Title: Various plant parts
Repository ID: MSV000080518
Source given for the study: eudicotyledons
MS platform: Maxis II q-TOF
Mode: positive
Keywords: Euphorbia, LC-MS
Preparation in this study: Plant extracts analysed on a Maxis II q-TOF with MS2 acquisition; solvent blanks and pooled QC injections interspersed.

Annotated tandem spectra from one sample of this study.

{"id": "F1", "parent_mz": 865.7260, "charge_state": "1+", "retention_time_s": 941, "peak_mz": [151.076, 152.083, 165.090, 177.091, 191.105, 205.122, 219.136, 233.154, 305.248, 415.357, 416.360], "abundance": [34, 2, 4, 7, 9, 10, 3, 1, 1, 100, 18], "ion": ["C9H11O2+", "", "", "C11H13O2+", "C12H15O2+", "C13H17O2+", "", "", "", "C28H47O2+", ""]}
Assignment: Ion formula C56H97O6+; adduct and structure open. Class: Prenol lipids. (p = 0.93)

{"id": "F2", "parent_mz": 491.4191, "charge_state": "1+", "retention_time_s": 942, "peak_mz": [97.103, 109.100, 120.092, 133.094, 147.117, 191.151, 197.100, 223.121, 272.244, 313.219, 423.361, 440.361, 441.526, 455.359, 457.414, 474.376, 475.400, 475.492], "abundance": [9, 20, 10, 11, 15, 9, 10, 8, 8, 13, 19, 10, 9, 12, 10, 22, 100, 9], "ion": ["", "C8H13+", "", "", "C11H15+", "", "", "", "", "", "", "", "", "", "", "", "C30H53NO3+•", ""]}
Assignment: Ion formula C30H55N2O3+; adduct and structure open. Another ion of the same compound would help confirm this. (p = 0.93)

{"id": "F3", "parent_mz": 778.5380, "charge_state": "1+", "retention_time_s": 944, "peak_mz": [124.999, 184.074, 185.075, 778.538], "abundance": [1, 100, 4, 42], "ion": ["", "C5H15NO4P+", "", "precursor"]}
Assignment: C44H77NO8P+; most likely C44H76NO8P as [M+H]+. No structure assigned. Class: Glycerophospholipids. (p = 0.96)

{"id": "F4", "parent_mz": 496.3968, "charge_state": "1+", "retention_time_s": 953, "peak_mz": [85.115, 95.084, 109.107, 111.119, 121.103, 125.136, 127.147, 155.073, 177.171, 191.186, 317.321, 321.241, 335.329, 353.339, 419.353, 461.368, 462.374, 479.368], "abundance": [9, 17, 10, 10, 13, 12, 9, 44, 10, 10, 71, 14, 100, 45, 57, 21, 10, 24], "ion": ["", "C7H11+", "", "", "", "", "C9H19+", "C11H9N+•", "", "", "C23H41+", "C20H33O3+", "C23H43O+", "C23H45O2+", "C27H47O3+ loss of C2H7NO2", "", "", "C29H51O5+ loss of NH3"]}
Assignment: Ion formula C29H54NO5+; adduct and structure open. (p = 0.99)

{"id": "F5", "parent_mz": 601.4228, "charge_state": "1+", "retention_time_s": 960, "peak_mz": [93.069, 95.086, 107.085, 119.086, 121.100, 145.100, 147.116, 157.100, 159.117, 173.132, 177.164, 181.122, 203.177, 329.250, 375.300, 420.297, 421.309, 483.366], "abundance": [56, 39, 64, 61, 57, 56, 41, 54, 51, 40, 88, 87, 37, 35, 44, 33, 100, 30], "ion": ["C7H9+", "C7H11+", "C8H11+", "C9H11+", "", "C11H13+", "C11H15+", "C12H13+", "C12H15+", "C13H17+", "C13H21+", "C11H17O2+", "", "", "", "", "C29H41O2+", ""]}
Assignment: Ion formula C40H57O4+; adduct and structure open. Class: Prenol lipids. (p = 1.00)

{"id": "F6", "parent_mz": 650.5342, "charge_state": "1+", "retention_time_s": 981, "peak_mz": [93.070, 95.088, 107.085, 121.100, 135.116, 161.095, 165.126, 191.144, 243.209, 261.219, 329.210, 335.255, 336.266, 337.272, 338.276, 597.483, 615.495, 616.493], "abundance": [14, 15, 9, 18, 13, 8, 28, 11, 13, 44, 9, 70, 10, 100, 11, 10, 62, 21], "ion": ["C7H9+", "", "C8H11+", "", "C10H15+", "C11H13O+", "C11H17O+", "", "C18H27+", "C18H29O+", "C21H29O3+", "C21H35O3+", "C24H34N+", "C21H37O3+", "", "C39H65O4+ loss of 2 H2O + NH3", "C39H67O5+ loss of H2O + NH3", "C38H66NO5+ loss of CH6O"]}
Assignment: Ion formula C39H72NO6+; adduct and structure open. Class: Glycerolipids. (p = 0.99)

{"id": "F7", "parent_mz": 893.7589, "charge_state": "1+", "retention_time_s": 987, "peak_mz": [163.111, 165.091, 205.123, 429.373, 430.377], "abundance": [3, 13, 1, 100, 20], "ion": ["", "C10H13O2+", "", "C29H49O2+", ""]}
Assignment: Ion formula C58H101O6+; adduct and structure open. (p = 0.97)

{"id": "F8", "parent_mz": 820.5949, "charge_state": "1+", "retention_time_s": 994, "peak_mz": [95.086, 109.101, 147.119, 259.203, 261.220, 287.237, 289.251, 333.242, 335.258, 336.262, 337.272, 361.272, 363.289, 364.293, 365.307, 623.502, 641.513, 642.519], "abundance": [6, 9, 6, 9, 22, 8, 17, 13, 100, 13, 15, 11, 95, 13, 8, 23, 95, 23], "ion": ["C7H11+", "C8H13+", "", "C18H27O+", "C18H29O+", "C20H31O+", "C20H33O+", "C21H33O3+", "C21H35O3+", "", "C21H37O3+", "C23H37O3+", "C23H39O3+", "", "", "C41H67O4+", "C41H69O5+", ""]}
Assignment: [M+NH4]+ of MGDG 18:3_20:3, C47H78O10 (rule-based lipid annotation).

{"id": "F9", "parent_mz": 530.4399, "charge_state": "1+", "retention_time_s": 994, "peak_mz": [141.127, 355.283, 355.347, 355.360, 356.287, 530.441], "abundance": [10, 100, 2, 1, 15, 12], "ion": ["C9H17O+", "C21H39O4+", "", "", "", "precursor"]}
Assignment: Ion formula C30H60NO6+; adduct and structure open. (p = 0.94)

{"id": "F10", "parent_mz": 440.3879, "charge_state": "1+", "retention_time_s": 1002, "peak_mz": [81.068, 107.084, 109.101, 121.101, 123.117, 135.118, 137.132, 147.113, 149.133, 161.133, 189.166, 191.178, 203.178, 215.176, 217.191, 219.170, 405.349, 423.358], "abundance": [53, 40, 100, 74, 41, 45, 79, 73, 80, 84, 46, 57, 71, 61, 87, 40, 43, 87], "ion": ["", "C8H11+", "C8H13+", "", "C9H15+", "", "C10H17+", "", "C11H17+", "", "", "C14H23+", "C15H23+", "", "", "", "C30H45+ loss of H2O + NH3", "C30H47O+ loss of NH3"]}
Assignment: Ion formula C30H50NO+; adduct and structure open. (p = 0.95)

{"id": "F11", "parent_mz": 658.5035, "charge_state": "1+", "retention_time_s": 1013, "peak_mz": [95.086, 107.086, 109.100, 147.118, 149.132, 161.132, 163.149, 177.165, 189.165, 191.178, 201.163, 203.179, 325.288, 407.366, 408.372, 423.359, 441.371, 442.369], "abundance": [22, 11, 19, 20, 10, 11, 9, 15, 11, 12, 9, 25, 47, 100, 27, 11, 82, 18], "ion": ["", "C8H11+", "C8H13+", "", "C11H17+", "C12H17+", "", "", "", "C14H23+", "C15H21+", "C15H23+", "C24H37+", "C30H47+", "C30H48+•", "C30H47O+", "C30H49O2+", ""]}
Assignment: C40H68NO6+; most likely C40H64O6 as [M+NH4]+. No structure assigned. (p = 0.93)

{"id": "F12", "parent_mz": 569.4339, "charge_state": "1+", "retention_time_s": 1041, "peak_mz": [95.085, 109.101, 119.085, 121.101, 127.111, 133.101, 137.133, 145.101, 147.117, 157.101, 159.118, 177.164, 197.133, 203.179, 209.133, 221.152, 269.224, 569.434], "abundance": [8, 100, 13, 11, 31, 7, 7, 9, 11, 10, 7, 20, 7, 19, 8, 13, 7, 28], "ion": ["C7H11+", "C8H13+", "C9H11+", "", "C8H15O+", "", "C10H17+", "C11H13+", "C11H15+", "C12H13+", "", "C13H21+", "C15H17+", "C15H23+", "C16H17+", "C14H21O2+", "C20H29+", "precursor"]}
Assignment: C40H57O2+; most likely C40H56O2 as [M+H]+. No structure assigned. (p = 0.91).
Candidates for C40H56O2 [M+H]+, with the chance of each: Zeaxanthin, CC(C=CC=C(C)C=CC1=C(C)CC(O)CC1(C)C)=CC=CC=C(C)C=CC=C(C)C=CC1=C(C)CC(O)CC1(C)C (0.30); CC(C=CC=C(C)C=CC1=C(C)CCCC1(C)C)=CC=CC=C(C)C=CC=C(C)C1=CC2C(C)(C)CC(O)CC2(C)O1 (0.05); Cryptocapsin, CC(C=CC=C(C)C=CC(=O)C1(C)CC(O)CC1(C)C)=CC=CC=C(C)C=CC=C(C)C=CC1=C(C)CCCC1(C)C (0.04); other (0.61)

{"id": "F13", "parent_mz": 425.4348, "charge_state": "1+", "retention_time_s": 1044, "peak_mz": [81.070, 83.085, 95.086, 97.100, 109.101, 111.117, 123.117, 125.132, 137.131, 141.127, 169.159, 177.162, 227.236, 389.412, 407.365, 407.423, 408.427, 425.433], "abundance": [9, 7, 11, 12, 10, 12, 13, 6, 7, 32, 7, 8, 7, 16, 7, 100, 19, 34], "ion": ["C6H9+", "C6H11+", "C7H11+", "C7H13+", "C8H13+", "C8H15+", "C9H15+", "C9H17+", "C10H17+", "C9H17O+", "C11H21O+", "C13H21+", "C15H31O+", "C28H53+ loss of 2 H2O", "", "C28H55O+ loss of H2O", "", "precursor"]}
Assignment: Ion formula C28H57O2+; adduct and structure open. Class: Fatty Acyls. (p = 0.99)

{"id": "F14", "parent_mz": 442.4618, "charge_state": "1+", "retention_time_s": 1046, "peak_mz": [81.070, 83.086, 95.086, 97.101, 109.101, 111.117, 123.117, 125.133, 137.132, 141.127, 169.158, 227.237, 389.413, 407.424, 408.427, 425.377, 425.435, 426.437], "abundance": [4, 4, 7, 8, 5, 7, 7, 5, 4, 22, 4, 4, 13, 100, 23, 4, 87, 20], "ion": ["", "", "C7H11+", "C7H13+", "C8H13+", "C8H15+", "C9H15+", "C9H17+", "", "C9H17O+", "C11H21O+", "", "C28H53+ loss of 2 H2O + NH3", "C28H55O+ loss of H2O + NH3", "", "", "C28H57O2+ loss of NH3", ""]}
Assignment: C28H60NO2+; most likely C28H56O2 as [M+NH4]+. No structure assigned. Class: Fatty Acyls. (p = 0.93)

{"id": "F15", "parent_mz": 599.4665, "charge_state": "1+", "retention_time_s": 1050, "peak_mz": [109.103, 137.060, 145.029, 175.076, 177.055, 195.136, 259.167, 273.184, 301.178, 315.194, 319.188, 457.333, 457.400, 475.414, 476.416, 553.464, 581.455, 599.465], "abundance": [10, 31, 10, 16, 100, 9, 18, 9, 59, 13, 22, 36, 26, 42, 9, 16, 28, 27], "ion": ["", "", "", "C11H11O2+", "C10H9O3+", "", "C17H23O2+", "C18H25O2+", "C19H25O3+", "C20H27O3+", "C19H27O4+", "", "C31H53O2+", "C31H55O3+", "", "", "C38H61O4+ loss of H2O", "precursor"]}
Assignment: C38H63O5+; most likely C38H62O5 as [M+H]+. No structure assigned. (p = 0.94)

{"id": "F16", "parent_mz": 630.5085, "charge_state": "1+", "retention_time_s": 1060, "peak_mz": [135.117, 159.117, 173.132, 243.208, 259.203, 261.220, 313.274, 314.278, 333.239, 335.256, 336.256, 337.273, 338.277, 576.507, 577.506, 595.472, 596.481, 613.483], "abundance": [5, 3, 3, 4, 6, 17, 3, 5, 6, 100, 14, 6, 3, 5, 4, 13, 4, 11], "ion": ["C10H15+", "", "", "", "C18H27O+", "C18H29O+", "", "", "C21H33O3+", "C21H35O3+", "", "C21H37O3+", "", "", "", "C39H63O4+ loss of H2O + NH3", "", "C39H65O5+ loss of NH3"]}
Assignment: Lipid: DG 18:3_18:3 (C39H64O5, [M+NH4]+).

{"id": "F17", "parent_mz": 520.4920, "charge_state": "1+", "retention_time_s": 1063, "peak_mz": [85.101, 97.102, 99.117, 113.134, 117.091, 127.149, 153.167, 155.181, 169.194, 175.132, 183.209, 233.176, 253.291, 311.327, 369.374, 503.464, 503.536, 504.471], "abundance": [9, 5, 16, 13, 22, 8, 5, 14, 9, 10, 9, 6, 28, 21, 20, 100, 9, 22], "ion": ["C6H13+", "C7H13+", "C7H15+", "", "C6H13O2+", "", "", "", "C12H25+", "C9H19O3+", "C13H27+", "", "", "", "", "C30H63O5+ loss of NH3", "", ""]}
Assignment: C30H66NO5+; most likely C30H62O5 as [M+NH4]+. No structure assigned. (p = 0.94).
Candidates for C30H62O5 [M+NH4]+, with the chance of each: CCCCCCCCCCCCCCCCCCOCC(C)OCC(C)OCC(C)OCC(C)O (0.13); 2-[2-[2-(2-octadecoxypropoxy)propoxy]propoxy]propan-1-ol, CCCCCCCCCCCCCCCCCCOC(C)COC(C)COC(C)COC(C)CO (0.04); other (0.83)

{"id": "F18", "parent_mz": 798.6075, "charge_state": "1+", "retention_time_s": 1073, "peak_mz": [109.101, 135.117, 175.143, 233.171, 245.224, 263.236, 325.269, 337.272, 338.276, 339.288, 339.338, 340.291, 351.279, 357.295, 601.517, 602.524, 619.527, 620.525], "abundance": [2, 3, 3, 2, 1, 7, 1, 82, 14, 100, 3, 13, 1, 2, 45, 10, 25, 6], "ion": ["", "", "", "", "", "C18H31O+", "", "C21H37O3+", "", "C21H39O3+", "", "", "", "", "C39H69O4+", "", "C39H71O5+", "C38H70NO5+"]}
Assignment: Head-group and chain ions give monogalactosyldiacylglycerol: MGDG 18:1_18:2, C45H80O10, [M+NH4]+.

{"id": "F19", "parent_mz": 606.5090, "charge_state": "1+", "retention_time_s": 1080, "peak_mz": [95.086, 107.085, 109.101, 121.102, 135.119, 237.222, 243.212, 261.221, 262.221, 311.258, 312.263, 335.257, 336.263, 337.285, 571.473, 571.529, 572.472, 589.480], "abundance": [8, 6, 6, 10, 9, 9, 6, 31, 7, 77, 6, 55, 10, 6, 100, 6, 19, 12], "ion": ["C7H11+", "C8H11+", "C8H13+", "", "", "C16H29O+", "", "C18H29O+", "", "C19H35O3+", "", "C21H35O3+", "", "", "C37H63O4+ loss of H2O + NH3", "", "", "C37H65O5+ loss of NH3"]}
Assignment: diacylglycerol; DG 16:1_18:3; C37H64O5; [M+NH4]+.

{"id": "F20", "parent_mz": 632.5230, "charge_state": "1+", "retention_time_s": 1088, "peak_mz": [95.086, 107.084, 109.100, 121.099, 135.116, 149.130, 159.116, 163.147, 243.212, 261.219, 335.257, 336.258, 337.272, 338.275, 597.487, 598.491, 615.496, 616.502], "abundance": [14, 10, 8, 10, 12, 10, 8, 8, 7, 32, 69, 7, 85, 10, 100, 25, 31, 8], "ion": ["C7H11+", "", "C8H13+", "", "C10H15+", "", "C12H15+", "C12H19+", "", "", "C21H35O3+", "", "C21H37O3+", "", "C39H65O4+ loss of H2O + NH3", "", "C39H67O5+ loss of NH3", ""]}
Assignment: diacylglycerol; DG 18:2_18:3; C39H66O5; [M+NH4]+.

{"id": "F21", "parent_mz": 640.5282, "charge_state": "1+", "retention_time_s": 1089, "peak_mz": [95.085, 109.103, 127.111, 137.133, 149.133, 155.107, 163.147, 191.183, 197.116, 198.120, 205.195, 215.128, 219.209, 259.242, 313.276, 409.382, 409.440, 410.383], "abundance": [7, 9, 8, 24, 8, 11, 6, 6, 90, 8, 7, 45, 8, 17, 7, 100, 5, 14], "ion": ["C7H11+", "", "C8H15O+", "C10H17+", "C11H17+", "", "C12H19+", "", "C11H17O3+", "", "C15H25+", "C11H19O4+", "C16H27+", "C19H31+", "", "C30H49+", "C28H57O+", ""]}
Assignment: C41H70NO4+; most likely C41H66O4 as [M+NH4]+. No structure assigned. Class: Prenol lipids. (p = 0.95)

{"id": "F22", "parent_mz": 544.4559, "charge_state": "1+", "retention_time_s": 1090, "peak_mz": [71.085, 85.100, 95.085, 127.112, 155.142, 327.253, 328.250, 355.283, 356.287, 383.312, 384.315, 544.461], "abundance": [1, 2, 6, 6, 7, 8, 2, 100, 17, 53, 8, 6], "ion": ["", "", "C7H11+", "C8H15O+", "C10H19O+", "C19H35O4+", "", "C21H39O4+", "", "C23H43O4+", "", "precursor"]}
Assignment: C31H62NO6+; most likely C31H58O6 as [M+NH4]+. No structure assigned. (p = 0.98)

{"id": "F23", "parent_mz": 578.5350, "charge_state": "1+", "retention_time_s": 1092, "peak_mz": [71.085, 85.101, 97.100, 99.117, 113.133, 117.090, 127.147, 141.164, 155.178, 169.193, 175.132, 183.208, 197.226, 253.285, 311.329, 369.372, 561.507, 562.507], "abundance": [15, 51, 15, 24, 40, 41, 28, 16, 22, 20, 16, 27, 12, 57, 66, 71, 100, 29], "ion": ["C5H11+", "C6H13+", "C7H13+", "C7H15+", "C8H17+", "C6H13O2+", "C9H19+", "C10H21+", "C11H23+", "", "C9H19O3+", "", "C14H29+", "", "C21H43O+", "", "C33H69O6+ loss of NH3", ""]}
Assignment: C33H72NO6+; most likely C33H68O6 as [M+NH4]+. No structure assigned. Class: Organooxygen compounds. (p = 0.92).
Candidates for C33H68O6 [M+NH4]+, with the chance of each: CCCCCCCCCCCCCCCCCCOCC(C)OCC(C)OCC(C)OCC(C)OCC(C)O (0.10); other (0.90)

{"id": "F24", "parent_mz": 606.5084, "charge_state": "1+", "retention_time_s": 1100, "peak_mz": [83.086, 95.085, 97.102, 111.116, 121.100, 133.097, 135.115, 149.024, 173.131, 243.212, 259.205, 261.220, 311.255, 335.258, 336.257, 571.469, 572.469, 589.477], "abundance": [6, 5, 9, 6, 6, 5, 5, 11, 6, 6, 7, 19, 47, 71, 5, 100, 26, 9], "ion": ["C6H11+", "C7H11+", "", "C8H15+", "", "", "", "", "", "", "C18H27O+", "C18H29O+", "C19H35O3+", "C21H35O3+", "", "C37H63O4+ loss of H2O + NH3", "C36H62NO4+ loss of CH6O", "C37H65O5+ loss of NH3"]}
Assignment: Ion formula C37H68NO5+; adduct and structure open. Class: Glycerolipids. (p = 1.00)

{"id": "F25", "parent_mz": 594.5076, "charge_state": "1+", "retention_time_s": 1109, "peak_mz": [95.086, 109.102, 119.085, 121.099, 135.117, 247.203, 261.219, 263.241, 297.240, 299.256, 313.272, 321.240, 335.255, 336.257, 337.271, 338.271, 559.469, 560.479], "abundance": [7, 5, 4, 5, 8, 4, 10, 4, 27, 31, 20, 16, 31, 4, 100, 8, 37, 5], "ion": ["", "", "", "", "C10H15+", "", "C18H29O+", "", "C18H33O3+", "C18H35O3+", "C19H37O3+", "C20H33O3+", "C21H35O3+", "", "C21H37O3+", "", "C36H63O4+ loss of H2O + NH3", ""]}
Assignment: Fragments are those of a diacylglycerol. Mass fits DG 33:3, C36H64O5, as [M+NH4]+.

{"id": "F26", "parent_mz": 752.6175, "charge_state": "1+", "retention_time_s": 1109, "peak_mz": [95.085, 109.101, 135.119, 149.132, 161.131, 163.147, 177.163, 189.164, 191.179, 201.164, 203.179, 215.179, 217.195, 325.289, 407.366, 408.367, 425.377, 441.370], "abundance": [14, 18, 12, 19, 12, 14, 14, 16, 15, 14, 44, 14, 14, 23, 100, 18, 23, 44], "ion": ["C7H11+", "C8H13+", "", "C11H17+", "C12H17+", "C12H19+", "C13H21+", "C14H21+", "C14H23+", "C15H21+", "C15H23+", "C16H23+", "C16H25+", "C24H37+", "C30H47+", "", "C30H49O+", "C30H49O2+"]}
Assignment: C48H82NO5+; most likely C48H78O5 as [M+NH4]+. No structure assigned. (p = 0.94)

{"id": "F27", "parent_mz": 848.7115, "charge_state": "1+", "retention_time_s": 1110, "peak_mz": [81.069, 95.085, 107.086, 109.101, 119.086, 121.101, 123.118, 133.101, 135.118, 147.116, 149.131, 159.117, 161.132, 163.148, 175.148, 189.162, 201.164, 203.181], "abundance": [46, 81, 60, 81, 80, 99, 37, 44, 72, 63, 100, 37, 75, 54, 58, 40, 37, 58], "ion": ["C6H9+", "C7H11+", "C8H11+", "C8H13+", "", "", "", "", "", "C11H15+", "C11H17+", "C12H15+", "C12H17+", "C12H19+", "C13H19+", "", "C15H21+", ""]}
Assignment: Ion C55H94NO5+; neutral C55H90O5, RDBE 11; structure open.

{"id": "F28", "parent_mz": 453.4649, "charge_state": "1+", "retention_time_s": 1113, "peak_mz": [81.070, 83.085, 95.085, 97.103, 109.101, 111.118, 123.116, 125.133, 137.133, 141.127, 155.143, 169.161, 181.196, 255.268, 417.442, 435.455, 436.458, 453.466], "abundance": [6, 7, 8, 12, 6, 12, 12, 5, 5, 25, 3, 5, 4, 5, 13, 100, 22, 45], "ion": ["C6H9+", "C6H11+", "C7H11+", "", "C8H13+", "", "C9H15+", "C9H17+", "", "C9H17O+", "", "", "", "C17H35O+", "C30H57+ loss of 2 H2O", "C30H59O+ loss of H2O", "", "precursor"]}
Assignment: Ion formula C30H61O2+; adduct and structure open. Class: Fatty Acyls. (p = 1.00)

{"id": "F29", "parent_mz": 470.4920, "charge_state": "1+", "retention_time_s": 1113, "peak_mz": [81.069, 83.086, 95.085, 97.100, 109.103, 111.117, 123.116, 125.132, 137.134, 141.128, 151.147, 169.160, 255.270, 417.448, 435.454, 436.460, 453.466, 454.472], "abundance": [3, 4, 6, 7, 7, 4, 4, 4, 6, 15, 3, 3, 3, 10, 94, 22, 100, 25], "ion": ["", "", "C7H11+", "C7H13+", "", "", "", "", "", "", "", "", "", "", "C30H59O+ loss of H2O + NH3", "", "C30H61O2+ loss of NH3", ""]}
Assignment: C30H64NO2+; most likely C30H60O2 as [M+NH4]+. No structure assigned. Class: Fatty Acyls. (p = 0.97)
